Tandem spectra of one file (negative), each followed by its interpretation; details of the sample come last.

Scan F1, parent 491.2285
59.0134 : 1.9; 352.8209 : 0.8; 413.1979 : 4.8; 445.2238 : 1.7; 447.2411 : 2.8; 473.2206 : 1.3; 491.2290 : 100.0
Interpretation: The ion is C26H35O9-. Confidence 1.00.
Peaks:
- m/z 59.0134 C2H3O2-
- m/z 413.1979 C24H29O6- (C2H6O3 lost)
- m/z 445.2238 C25H33O7- (CH2O2 lost)
- m/z 491.2290 C26H35O9- precursor

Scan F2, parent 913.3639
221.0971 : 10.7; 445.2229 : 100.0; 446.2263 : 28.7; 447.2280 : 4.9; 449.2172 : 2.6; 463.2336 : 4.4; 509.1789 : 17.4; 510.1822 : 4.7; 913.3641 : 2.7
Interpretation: No annotation.

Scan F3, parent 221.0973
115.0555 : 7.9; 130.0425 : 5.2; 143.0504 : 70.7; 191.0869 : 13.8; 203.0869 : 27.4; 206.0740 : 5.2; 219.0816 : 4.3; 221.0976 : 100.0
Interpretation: The ion is C16H13O-. Confidence 1.00.
Peaks:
- m/z 115.0555 C9H7- (C7H6O lost)
- m/z 143.0504 C10H7O- (C6H6 lost)
- m/z 191.0869 C15H11- (CH2O lost)
- m/z 203.0869 C16H11- (H2O lost)
- m/z 221.0976 C16H13O- precursor

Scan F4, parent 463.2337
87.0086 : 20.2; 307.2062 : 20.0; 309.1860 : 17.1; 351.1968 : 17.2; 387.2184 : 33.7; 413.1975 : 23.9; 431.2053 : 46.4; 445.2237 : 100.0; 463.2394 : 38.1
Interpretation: C25H35O8-; most likely C25H36O8 as [M-H]-. No structure assigned. Confidence 0.96.
Peaks:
- m/z 87.0086 C3H3O3-
- m/z 307.2062 C22H27O- (C3H8O7 lost)
- m/z 309.1860 C21H25O2- (C4H10O6 lost)
- m/z 351.1968 C23H27O3- (C2H8O5 lost)
- m/z 387.2184 C23H31O5- (C2H4O3 lost)
- m/z 413.1975 C24H29O6- (CH6O2 lost)
- m/z 445.2237 C25H33O7- (H2O lost)

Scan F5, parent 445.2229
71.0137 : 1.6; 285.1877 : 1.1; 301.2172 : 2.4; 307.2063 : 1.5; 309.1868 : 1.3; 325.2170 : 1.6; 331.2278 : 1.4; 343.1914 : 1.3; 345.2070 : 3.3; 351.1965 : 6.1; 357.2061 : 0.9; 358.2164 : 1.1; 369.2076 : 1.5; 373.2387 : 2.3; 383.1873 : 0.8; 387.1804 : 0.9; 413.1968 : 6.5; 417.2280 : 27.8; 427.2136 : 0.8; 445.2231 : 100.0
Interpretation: The ion is C25H33O7-. Confidence 1.00.
Peaks:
- m/z 71.0137 C3H3O2-
- m/z 301.2172 C20H29O2- (C5H4O5 lost)
- m/z 307.2063 C22H27O- (C3H6O6 lost)
- m/z 309.1868 C21H25O2- (C4H8O5 lost)
- m/z 325.2170 C22H29O2- (C3H4O5 lost)
- m/z 331.2278 C21H31O3- (C4H2O4 lost)
- m/z 343.1914 C21H27O4- (C4H6O3 lost)
- m/z 345.2070 C21H29O4- (C4H4O3 lost)
- m/z 351.1965 C23H27O3- (C2H6O4 lost)
- m/z 369.2076 C23H29O4- (C2H4O3 lost)
- m/z 373.2387 C23H33O4- (C2O3 lost)
- m/z 413.1968 C24H29O6- (CH4O lost)
- m/z 417.2280 C24H33O6- (CO lost)
- m/z 445.2231 C25H33O7- precursor

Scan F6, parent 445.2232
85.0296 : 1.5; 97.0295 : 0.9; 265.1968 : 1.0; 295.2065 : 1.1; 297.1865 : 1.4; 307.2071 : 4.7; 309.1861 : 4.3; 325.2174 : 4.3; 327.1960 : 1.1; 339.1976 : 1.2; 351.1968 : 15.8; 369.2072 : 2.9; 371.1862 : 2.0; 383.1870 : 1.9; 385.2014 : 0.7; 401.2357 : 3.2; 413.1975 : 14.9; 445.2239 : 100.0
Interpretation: The ion is C25H33O7-. Confidence 1.00.
Peaks:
- m/z 85.0296 C4H5O2-
- m/z 97.0295 C5H5O2-
- m/z 265.1968 C20H25- (C5H8O7 lost)
- m/z 295.2065 C21H27O- (C4H6O6 lost)
- m/z 297.1865 C20H25O2- (C5H8O5 lost)
- m/z 307.2071 C22H27O- (C3H6O6 lost)
- m/z 309.1861 C21H25O2- (C4H8O5 lost)
- m/z 325.2174 C22H29O2- (C3H4O5 lost)
- m/z 327.1960 C21H27O3- (C4H6O4 lost)
- m/z 339.1976 C22H27O3- (C3H6O4 lost)
- m/z 351.1968 C23H27O3- (C2H6O4 lost)
- m/z 369.2072 C23H29O4- (C2H4O3 lost)
- m/z 371.1862 C22H27O5- (C3H6O2 lost)
- m/z 383.1870 C23H27O5- (C2H6O2 lost)
- m/z 385.2014 C23H29O5- (C2H4O2 lost)
- m/z 413.1975 C24H29O6- (CH4O lost)
- m/z 445.2239 C25H33O7- precursor

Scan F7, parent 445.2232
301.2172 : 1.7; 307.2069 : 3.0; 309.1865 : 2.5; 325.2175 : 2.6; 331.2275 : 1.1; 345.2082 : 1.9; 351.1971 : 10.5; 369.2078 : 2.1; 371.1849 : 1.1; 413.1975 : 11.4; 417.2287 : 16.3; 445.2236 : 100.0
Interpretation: The ion is C25H33O7-. Confidence 1.00.
Peaks:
- m/z 301.2172 C20H29O2- (C5H4O5 lost)
- m/z 307.2069 C22H27O- (C3H6O6 lost)
- m/z 309.1865 C21H25O2- (C4H8O5 lost)
- m/z 325.2175 C22H29O2- (C3H4O5 lost)
- m/z 331.2275 C21H31O3- (C4H2O4 lost)
- m/z 345.2082 C21H29O4- (C4H4O3 lost)
- m/z 351.1971 C23H27O3- (C2H6O4 lost)
- m/z 369.2078 C23H29O4- (C2H4O3 lost)
- m/z 413.1975 C24H29O6- (CH4O lost)
- m/z 417.2287 C24H33O6- (CO lost)
- m/z 445.2236 C25H33O7- precursor

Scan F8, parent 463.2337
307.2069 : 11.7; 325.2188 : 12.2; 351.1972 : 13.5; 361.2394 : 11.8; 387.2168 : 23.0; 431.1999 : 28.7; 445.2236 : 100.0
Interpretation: The ion is C25H35O8-. Confidence 1.00.
Peaks:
- m/z 307.2069 C22H27O- (C3H8O7 lost)
- m/z 351.1972 C23H27O3- (C2H8O5 lost)
- m/z 361.2394 C22H33O4- (C3H2O4 lost)
- m/z 387.2168 C23H31O5- (C2H4O3 lost)
- m/z 445.2236 C25H33O7- (H2O lost)

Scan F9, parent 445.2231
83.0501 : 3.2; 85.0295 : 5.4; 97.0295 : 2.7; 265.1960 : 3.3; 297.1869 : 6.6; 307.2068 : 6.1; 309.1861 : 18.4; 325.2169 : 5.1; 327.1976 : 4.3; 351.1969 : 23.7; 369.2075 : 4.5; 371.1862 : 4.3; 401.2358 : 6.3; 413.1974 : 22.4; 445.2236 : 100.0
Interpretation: The ion is C25H33O7-. Confidence 1.00.
Peaks:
- m/z 83.0501 C5H7O-
- m/z 85.0295 C4H5O2-
- m/z 97.0295 C5H5O2-
- m/z 265.1960 C20H25- (C5H8O7 lost)
- m/z 297.1869 C20H25O2- (C5H8O5 lost)
- m/z 307.2068 C22H27O- (C3H6O6 lost)
- m/z 309.1861 C21H25O2- (C4H8O5 lost)
- m/z 325.2169 C22H29O2- (C3H4O5 lost)
- m/z 327.1976 C21H27O3- (C4H6O4 lost)
- m/z 351.1969 C23H27O3- (C2H6O4 lost)
- m/z 369.2075 C23H29O4- (C2H4O3 lost)
- m/z 371.1862 C22H27O5- (C3H6O2 lost)
- m/z 413.1974 C24H29O6- (CH4O lost)
- m/z 445.2236 C25H33O7- precursor

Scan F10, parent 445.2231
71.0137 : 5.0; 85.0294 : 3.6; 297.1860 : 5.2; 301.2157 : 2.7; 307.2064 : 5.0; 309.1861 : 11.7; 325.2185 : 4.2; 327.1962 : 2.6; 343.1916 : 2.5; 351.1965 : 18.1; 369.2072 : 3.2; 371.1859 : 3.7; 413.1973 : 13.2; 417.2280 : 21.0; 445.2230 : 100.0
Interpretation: The ion is C25H33O7-. Confidence 1.00.
Peaks:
- m/z 71.0137 C3H3O2-
- m/z 85.0294 C4H5O2-
- m/z 297.1860 C20H25O2- (C5H8O5 lost)
- m/z 307.2064 C22H27O- (C3H6O6 lost)
- m/z 309.1861 C21H25O2- (C4H8O5 lost)
- m/z 327.1962 C21H27O3- (C4H6O4 lost)
- m/z 343.1916 C21H27O4- (C4H6O3 lost)
- m/z 351.1965 C23H27O3- (C2H6O4 lost)
- m/z 369.2072 C23H29O4- (C2H4O3 lost)
- m/z 371.1859 C22H27O5- (C3H6O2 lost)
- m/z 413.1973 C24H29O6- (CH4O lost)
- m/z 417.2280 C24H33O6- (CO lost)
- m/z 445.2230 C25H33O7- precursor

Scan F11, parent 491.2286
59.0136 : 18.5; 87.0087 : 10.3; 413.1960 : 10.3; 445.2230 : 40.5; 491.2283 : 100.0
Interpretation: The ion is C26H35O9-. Confidence 1.00.
Peaks:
- m/z 59.0136 C2H3O2-
- m/z 87.0087 C3H3O3-
- m/z 413.1960 C24H29O6- (C2H6O3 lost)
- m/z 445.2230 C25H33O7- (CH2O2 lost)
- m/z 491.2283 C26H35O9- precursor

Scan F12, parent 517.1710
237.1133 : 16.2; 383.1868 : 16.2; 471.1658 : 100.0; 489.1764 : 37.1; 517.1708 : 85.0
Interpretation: The ion is C26H29O11-. Confidence 0.99.
Peaks:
- m/z 237.1133 C13H17O4-
- m/z 383.1868 C23H27O5- (C3H2O6 lost)
- m/z 471.1658 C25H27O9- (CH2O2 lost)
- m/z 489.1764 C25H29O10- (CO lost)
- m/z 517.1708 C26H29O11- precursor

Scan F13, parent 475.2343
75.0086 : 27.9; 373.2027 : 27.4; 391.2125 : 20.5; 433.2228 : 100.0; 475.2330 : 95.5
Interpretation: The ion is C26H35O8-. Likely class: Prenol lipids. Confidence 1.00.
Peaks:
- m/z 75.0086 C2H3O3-
- m/z 373.2027 C22H29O5- (C4H6O3 lost)
- m/z 391.2125 C22H31O6- (C4H4O2 lost)
- m/z 433.2228 C24H33O7- (C2H2O lost)
- m/z 475.2330 C26H35O8- precursor

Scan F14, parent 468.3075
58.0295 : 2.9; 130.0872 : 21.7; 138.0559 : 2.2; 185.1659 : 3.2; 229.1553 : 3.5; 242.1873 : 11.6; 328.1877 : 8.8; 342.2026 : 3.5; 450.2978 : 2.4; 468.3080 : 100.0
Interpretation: C24H42N3O6-; most likely C24H43N3O6 as [M-H]-. No structure assigned. Confidence 0.85.
Peaks:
- m/z 58.0295 C2H4NO-
- m/z 130.0872 C6H12NO2-
- m/z 138.0559 C7H8NO2-
- m/z 185.1659 C10H21N2O-
- m/z 229.1553 C11H21N2O3-
- m/z 242.1873 C12H24N3O2-
- m/z 328.1877 C15H26N3O5- (C9H16O lost)
- m/z 342.2026 C16H28N3O5- (C8H14O lost)
- m/z 450.2978 C24H40N3O5- (H2O lost)
- m/z 468.3080 C24H42N3O6- precursor

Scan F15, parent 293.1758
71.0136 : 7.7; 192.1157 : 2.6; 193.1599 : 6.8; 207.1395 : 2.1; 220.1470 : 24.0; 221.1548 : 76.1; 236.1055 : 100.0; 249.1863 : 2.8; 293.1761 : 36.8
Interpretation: C17H25O4-; most likely C17H26O4 as [M-H]-. No structure assigned. Confidence 0.99.
Peaks:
- m/z 71.0136 C3H3O2-
- m/z 193.1599 C13H21O- (C4H4O3 lost)
- m/z 220.1470 C14H20O2-•
- m/z 221.1548 C14H21O2- (C3H4O2 lost)
- m/z 236.1055 C13H16O4-•
- m/z 293.1761 C17H25O4- precursor
Possible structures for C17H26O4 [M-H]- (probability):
- CC(C)(C)C1=CC(O)(CCC(=O)O)C=C(C(C)(C)C)C1=O: 37%
- CCOC(=O)C1=CC(O)(C(C)(C)C)C(=O)C(C(C)(C)C)=C1: 4%
- (3,5-ditert-butyl-4-hydroxyphenyl) 3-hydroxypropanoate, CC(C)(C)c1cc(OC(=O)CCO)cc(C(C)(C)C)c1O: 4%
- other: 55%

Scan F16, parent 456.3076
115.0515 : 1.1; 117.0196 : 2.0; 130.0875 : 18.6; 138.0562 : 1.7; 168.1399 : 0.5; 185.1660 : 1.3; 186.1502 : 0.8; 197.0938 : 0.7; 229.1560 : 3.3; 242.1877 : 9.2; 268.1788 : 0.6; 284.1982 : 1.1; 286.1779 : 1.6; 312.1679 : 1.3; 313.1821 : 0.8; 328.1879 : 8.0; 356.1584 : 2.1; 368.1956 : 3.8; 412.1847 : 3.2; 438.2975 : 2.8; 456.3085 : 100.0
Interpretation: C23H42N3O6-; most likely C23H43N3O6 as [M-H]-. No structure assigned. Confidence 0.99.
Peaks:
- m/z 115.0515 C4H7N2O2-
- m/z 117.0196 C4H5O4-
- m/z 130.0875 C6H12NO2-
- m/z 138.0562 C7H8NO2-
- m/z 185.1660 C10H21N2O-
- m/z 186.1502 C10H20NO2-
- m/z 229.1560 C11H21N2O3-
- m/z 242.1877 C12H24N3O2-
- m/z 284.1982 C14H26N3O3- (C9H16O3 lost)
- m/z 286.1779 C13H24N3O4- (C10H18O2 lost)
- m/z 328.1879 C15H26N3O5- (C8H16O lost)
- m/z 368.1956 C18H28N2O6-•
- m/z 438.2975 C23H40N3O5- (H2O lost)
- m/z 456.3085 C23H42N3O6- precursor

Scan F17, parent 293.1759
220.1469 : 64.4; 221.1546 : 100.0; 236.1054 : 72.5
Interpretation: C17H25O4-; most likely C17H26O4 as [M-H]-. No structure assigned. Confidence 0.98.
Peaks:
- m/z 220.1469 C14H20O2-•
- m/z 221.1546 C14H21O2- (C3H4O2 lost)
- m/z 236.1054 C13H16O4-•
Possible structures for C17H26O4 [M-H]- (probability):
- CC(C)(C)C1=CC(O)(CCC(=O)O)C=C(C(C)(C)C)C1=O: 36%
- CCOC(=O)C1=CC(O)(C(C)(C)C)C(=O)C(C(C)(C)C)=C1: 4%
- (3,5-ditert-butyl-4-hydroxyphenyl) 3-hydroxypropanoate, CC(C)(C)c1cc(OC(=O)CCO)cc(C(C)(C)C)c1O: 4%
- other: 56%

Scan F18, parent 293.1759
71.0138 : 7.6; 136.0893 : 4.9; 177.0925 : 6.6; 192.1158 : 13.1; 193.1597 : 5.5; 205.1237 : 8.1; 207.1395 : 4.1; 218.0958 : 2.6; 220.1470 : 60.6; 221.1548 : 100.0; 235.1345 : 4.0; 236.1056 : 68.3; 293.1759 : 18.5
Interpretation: No confident match or formula.

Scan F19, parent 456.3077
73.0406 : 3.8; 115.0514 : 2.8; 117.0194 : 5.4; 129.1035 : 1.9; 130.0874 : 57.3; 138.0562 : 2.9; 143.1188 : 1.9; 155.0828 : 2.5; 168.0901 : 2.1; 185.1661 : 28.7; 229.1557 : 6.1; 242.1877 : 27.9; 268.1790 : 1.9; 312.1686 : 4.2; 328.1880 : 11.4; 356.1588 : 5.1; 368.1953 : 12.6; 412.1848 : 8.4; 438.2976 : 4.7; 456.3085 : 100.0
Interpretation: C23H42N3O6-; most likely C23H43N3O6 as [M-H]-. No structure assigned. Confidence 0.99.
Peaks:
- m/z 73.0406 C2H5N2O-
- m/z 115.0514 C4H7N2O2-
- m/z 117.0194 C4H5O4-
- m/z 130.0874 C6H12NO2-
- m/z 138.0562 C7H8NO2-
- m/z 155.0828 C7H11N2O2-
- m/z 185.1661 C10H21N2O-
- m/z 229.1557 C11H21N2O3-
- m/z 242.1877 C12H24N3O2-
- m/z 328.1880 C15H26N3O5- (C8H16O lost)
- m/z 368.1953 C18H28N2O6-•
- m/z 438.2976 C23H40N3O5- (H2O lost)
- m/z 456.3085 C23H42N3O6- precursor

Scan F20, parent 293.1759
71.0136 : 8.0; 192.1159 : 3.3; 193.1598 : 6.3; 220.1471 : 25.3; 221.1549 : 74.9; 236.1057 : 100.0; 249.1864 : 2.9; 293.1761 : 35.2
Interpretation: C17H25O4-; most likely C17H26O4 as [M-H]-. No structure assigned. Confidence 0.99.
Peaks:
- m/z 71.0136 C3H3O2-
- m/z 193.1598 C13H21O- (C4H4O3 lost)
- m/z 220.1471 C14H20O2-•
- m/z 221.1549 C14H21O2- (C3H4O2 lost)
- m/z 236.1057 C13H16O4-•
- m/z 293.1761 C17H25O4- precursor
Possible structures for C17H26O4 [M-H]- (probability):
- CC(C)(C)C1=CC(O)(CCC(=O)O)C=C(C(C)(C)C)C1=O: 37%
- CCOC(=O)C1=CC(O)(C(C)(C)C)C(=O)C(C(C)(C)C)=C1: 4%
- (3,5-ditert-butyl-4-hydroxyphenyl) 3-hydroxypropanoate, CC(C)(C)c1cc(OC(=O)CCO)cc(C(C)(C)C)c1O: 4%
- other: 55%

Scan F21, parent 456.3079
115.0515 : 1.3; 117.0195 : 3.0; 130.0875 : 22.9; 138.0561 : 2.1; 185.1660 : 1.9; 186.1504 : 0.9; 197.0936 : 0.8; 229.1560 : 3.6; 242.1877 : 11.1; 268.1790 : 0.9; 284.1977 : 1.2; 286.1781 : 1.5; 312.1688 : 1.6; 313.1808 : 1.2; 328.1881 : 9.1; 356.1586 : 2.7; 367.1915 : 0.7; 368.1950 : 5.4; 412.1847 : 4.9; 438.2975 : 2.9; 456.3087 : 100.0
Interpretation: C23H42N3O6-; most likely C23H43N3O6 as [M-H]-. No structure assigned. Confidence 0.99.
Peaks:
- m/z 115.0515 C4H7N2O2-
- m/z 117.0195 C4H5O4-
- m/z 130.0875 C6H12NO2-
- m/z 138.0561 C7H8NO2-
- m/z 185.1660 C10H21N2O-
- m/z 229.1560 C11H21N2O3-
- m/z 242.1877 C12H24N3O2-
- m/z 284.1977 C14H26N3O3- (C9H16O3 lost)
- m/z 286.1781 C13H24N3O4- (C10H18O2 lost)
- m/z 313.1808 C20H25O3- (C3H17N3O3 lost)
- m/z 328.1881 C15H26N3O5- (C8H16O lost)
- m/z 368.1950 C18H28N2O6-•
- m/z 438.2975 C23H40N3O5- (H2O lost)
- m/z 456.3087 C23H42N3O6- precursor

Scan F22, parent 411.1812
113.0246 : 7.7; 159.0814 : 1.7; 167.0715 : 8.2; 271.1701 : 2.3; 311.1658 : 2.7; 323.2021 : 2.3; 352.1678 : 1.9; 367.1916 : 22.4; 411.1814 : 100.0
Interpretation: The ion is C24H27O6-. Possibly formed in the source. Confidence 1.00.
Peaks:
- m/z 113.0246 C5H5O3-
- m/z 159.0814 C11H11O-
- m/z 167.0715 C9H11O3-
- m/z 271.1701 C18H23O2- (C6H4O4 lost)
- m/z 311.1658 C20H23O3- (C4H4O3 lost)
- m/z 323.2021 C22H27O2- (C2O4 lost)
- m/z 367.1916 C23H27O4- (CO2 lost)
- m/z 411.1814 C24H27O6- precursor

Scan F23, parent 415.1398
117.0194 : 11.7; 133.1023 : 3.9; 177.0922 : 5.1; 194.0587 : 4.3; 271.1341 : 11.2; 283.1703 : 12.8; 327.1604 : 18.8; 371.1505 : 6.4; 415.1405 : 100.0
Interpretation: C22H23O8-; most likely C22H24O8 as [M-H]-. No structure assigned. Confidence 0.96.
Peaks:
- m/z 117.0194 C4H5O4-
- m/z 133.1023 C10H13-
- m/z 177.0922 C11H13O2-
- m/z 194.0587 C10H10O4-•
- m/z 271.1341 C17H19O3- (C5H4O5 lost)
- m/z 283.1703 C19H23O2- (C3O6 lost)
- m/z 327.1604 C20H23O4- (C2O4 lost)
- m/z 371.1505 C21H23O6- (CO2 lost)
- m/z 415.1405 C22H23O8- precursor

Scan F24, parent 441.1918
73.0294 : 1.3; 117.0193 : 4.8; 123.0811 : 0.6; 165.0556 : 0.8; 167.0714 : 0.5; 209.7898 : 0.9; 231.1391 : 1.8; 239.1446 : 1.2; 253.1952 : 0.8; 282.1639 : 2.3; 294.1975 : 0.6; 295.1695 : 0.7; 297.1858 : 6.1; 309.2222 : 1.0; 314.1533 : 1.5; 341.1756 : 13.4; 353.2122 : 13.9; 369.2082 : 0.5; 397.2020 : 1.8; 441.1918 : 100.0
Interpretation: The ion is C25H29O7-. Confidence 1.00.
Peaks:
- m/z 73.0294 C3H5O2-
- m/z 117.0193 C4H5O4-
- m/z 123.0811 C8H11O-
- m/z 165.0556 C9H9O3-
- m/z 231.1391 C15H19O2-
- m/z 239.1446 C17H19O-
- m/z 253.1952 C19H25- (C6H4O7 lost)
- m/z 295.1695 C20H23O2- (C5H6O5 lost)
- m/z 297.1858 C20H25O2- (C5H4O5 lost)
- m/z 309.2222 C22H29O- (C3O6 lost)
- m/z 314.1533 C19H22O4-•
- m/z 341.1756 C21H25O4- (C4H4O3 lost)
- m/z 353.2122 C23H29O3- (C2O4 lost)
- m/z 397.2020 C24H29O5- (CO2 lost)
- m/z 441.1918 C25H29O7- precursor

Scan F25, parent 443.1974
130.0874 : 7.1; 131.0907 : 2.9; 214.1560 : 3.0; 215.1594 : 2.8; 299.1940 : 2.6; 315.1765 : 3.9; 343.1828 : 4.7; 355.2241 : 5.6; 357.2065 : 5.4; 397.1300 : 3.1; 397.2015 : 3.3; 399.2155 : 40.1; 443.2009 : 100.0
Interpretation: No confident match or formula.
